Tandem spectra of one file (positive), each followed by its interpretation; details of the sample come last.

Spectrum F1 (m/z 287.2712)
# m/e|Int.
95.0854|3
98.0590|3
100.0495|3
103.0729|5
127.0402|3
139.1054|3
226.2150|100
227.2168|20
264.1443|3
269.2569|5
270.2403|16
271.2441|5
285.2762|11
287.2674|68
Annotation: Likely formula C16H34N2O2 ([M+H]+, ion C16H35N2O2+). Confidence 0.94. RT 4.4 min.
Ranked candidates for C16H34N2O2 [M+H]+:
47% N-[2-(2-hydroxyethylamino)ethyl]dodecanamide, CCCCCCCCCCCC(=O)NCCNCCO
5% N-(2-aminoethyl)-N-(2-hydroxyethyl)dodecanamide, CCCCCCCCCCCC(=O)N(CCN)CCO
48% other

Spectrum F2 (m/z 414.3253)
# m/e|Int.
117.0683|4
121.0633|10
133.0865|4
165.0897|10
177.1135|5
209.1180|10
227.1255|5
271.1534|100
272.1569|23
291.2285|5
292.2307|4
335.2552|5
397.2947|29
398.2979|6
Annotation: Assigned ions: 397.2947 C23H41O5+, 271.1534 C14H23O5+, 165.0897 C10H13O2+, 121.0633 C8H9O+. Likely formula C23H40O5 ([M+NH4]+, ion C23H44NO5+). Confidence 0.90. RT 6.5 min.
Ranked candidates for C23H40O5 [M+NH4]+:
49% CCCCCCC(C)(C)c1ccc(OCCOCCOCCOCCO)cc1
11% nonoxynol 4, CCCCCCCCCc1ccc(OCCOCCOCCOCCO)cc1
40% other

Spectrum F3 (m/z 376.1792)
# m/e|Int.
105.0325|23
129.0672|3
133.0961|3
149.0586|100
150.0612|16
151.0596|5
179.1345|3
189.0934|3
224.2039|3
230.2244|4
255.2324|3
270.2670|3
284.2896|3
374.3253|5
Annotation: Best structure, with high confidence: Triethylene glycol dibenzoate, O=C(OCCOCCOCCOC(=O)c1ccccc1)c1ccccc1 (C20H22O6, [M+NH4]+). Likely class: Benzene and substituted derivatives. Confidence 0.93. RT 5.4 min.
Ranked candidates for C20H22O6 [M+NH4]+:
93% Triethylene glycol dibenzoate, O=C(OCCOCCOCCOC(=O)c1ccccc1)c1ccccc1
7% other

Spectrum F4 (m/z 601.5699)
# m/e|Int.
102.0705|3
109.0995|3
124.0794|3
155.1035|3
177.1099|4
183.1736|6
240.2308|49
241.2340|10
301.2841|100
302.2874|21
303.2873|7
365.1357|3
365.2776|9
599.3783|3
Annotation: Peaks explained: 240.2308 C15H30NO+, 183.1736 C12H23O+. Ion formula C34H73N4O4+; adduct and structure open. Confidence 0.91. RT 4.6 min.
Ranked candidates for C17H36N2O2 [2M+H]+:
30% lauramidopropyl dimethylamine oxide, CCCCCCCCCCCC(=O)NCCC[N+](C)(C)[O-]
4% 1-(dodecanoylamino)-N,N-dimethylpropan-1-amine oxide, CCCCCCCCCCCC(=O)NC(CC)[N+](C)(C)[O-]
66% other

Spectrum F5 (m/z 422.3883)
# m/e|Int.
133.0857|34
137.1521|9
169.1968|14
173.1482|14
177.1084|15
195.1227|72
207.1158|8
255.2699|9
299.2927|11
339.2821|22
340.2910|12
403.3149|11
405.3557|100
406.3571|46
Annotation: Likely formula C23H48O5 ([M+NH4]+, ion C23H52NO5+). Confidence 0.91. RT 7.7 min.
Ranked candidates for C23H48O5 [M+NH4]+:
46% 2-[2-[2-(2-pentadecoxyethoxy)ethoxy]ethoxy]ethanol, CCCCCCCCCCCCCCCOCCOCCOCCOCCO
4% CC(C)CCCC(C)CCCC(C)CCOCCOCCOCCOCCO
50% other

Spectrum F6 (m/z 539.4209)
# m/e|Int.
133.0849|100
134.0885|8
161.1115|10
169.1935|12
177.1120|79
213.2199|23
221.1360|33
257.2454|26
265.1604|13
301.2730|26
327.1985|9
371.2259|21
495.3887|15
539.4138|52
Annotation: Likely formula C28H58O9 ([M+H]+, ion C28H59O9+). Likely class: Organooxygen compounds. Confidence 0.94. RT 6.6 min.
Ranked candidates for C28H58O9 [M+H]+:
50% Octaethylene glycol monododecyl ether, CCCCCCCCCCCCOCCOCCOCCOCCOCCOCCOCCOCCO
50% other

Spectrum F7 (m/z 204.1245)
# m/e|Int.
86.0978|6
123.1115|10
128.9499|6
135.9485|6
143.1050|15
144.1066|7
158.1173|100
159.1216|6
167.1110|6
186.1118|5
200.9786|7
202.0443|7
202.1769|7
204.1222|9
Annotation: Ion formula C9H18NO4+; adduct and structure open. Likely class: Carboxylic acids and derivatives. Confidence 0.96. RT 2.6 min.

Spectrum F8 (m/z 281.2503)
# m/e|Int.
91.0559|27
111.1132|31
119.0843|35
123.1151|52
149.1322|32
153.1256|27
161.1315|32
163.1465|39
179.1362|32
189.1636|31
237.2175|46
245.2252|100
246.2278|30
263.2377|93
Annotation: Assigned ions: 263.2377 C18H31O+, 245.2252 C18H29+, 123.1151 C9H15+. Ion formula C18H33O2+; adduct and structure open. Confidence 0.91. RT 6.2 min.

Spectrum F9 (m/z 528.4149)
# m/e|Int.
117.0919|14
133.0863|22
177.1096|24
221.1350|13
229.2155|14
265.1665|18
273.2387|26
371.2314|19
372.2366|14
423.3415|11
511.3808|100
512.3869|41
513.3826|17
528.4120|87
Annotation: Likely formula C26H54O9 ([M+NH4]+, ion C26H58NO9+). Likely class: Organooxygen compounds. Confidence 0.91. RT 5.9 min.
Ranked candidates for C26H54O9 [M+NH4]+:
48% CCCCCCCCCCOCCOCCOCCOCCOCCOCCOCCOCCO
5% CC(C)CCCCCCCOCCOCCOCCOCCOCCOCCOCCOCCO
4% CCCCCC(CCC)COCCOCCOCCOCCOCCOCCOCCOCCO
43% other

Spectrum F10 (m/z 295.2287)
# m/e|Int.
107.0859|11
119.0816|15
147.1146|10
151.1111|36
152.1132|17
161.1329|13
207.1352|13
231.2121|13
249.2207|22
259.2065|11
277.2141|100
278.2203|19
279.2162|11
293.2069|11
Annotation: Fragments: 277.2141 C18H29O2+, 249.2207 C17H29O+, 151.1111 C10H15O+. Ion formula C18H31O3+; adduct and structure open. Confidence 0.98. RT 6.1 min.

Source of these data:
Organism: Homo sapiens
Mass spectrometer: maXis
Study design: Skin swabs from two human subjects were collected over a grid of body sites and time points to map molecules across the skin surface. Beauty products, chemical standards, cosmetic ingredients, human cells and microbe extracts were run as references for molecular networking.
Material: skin swab
Title: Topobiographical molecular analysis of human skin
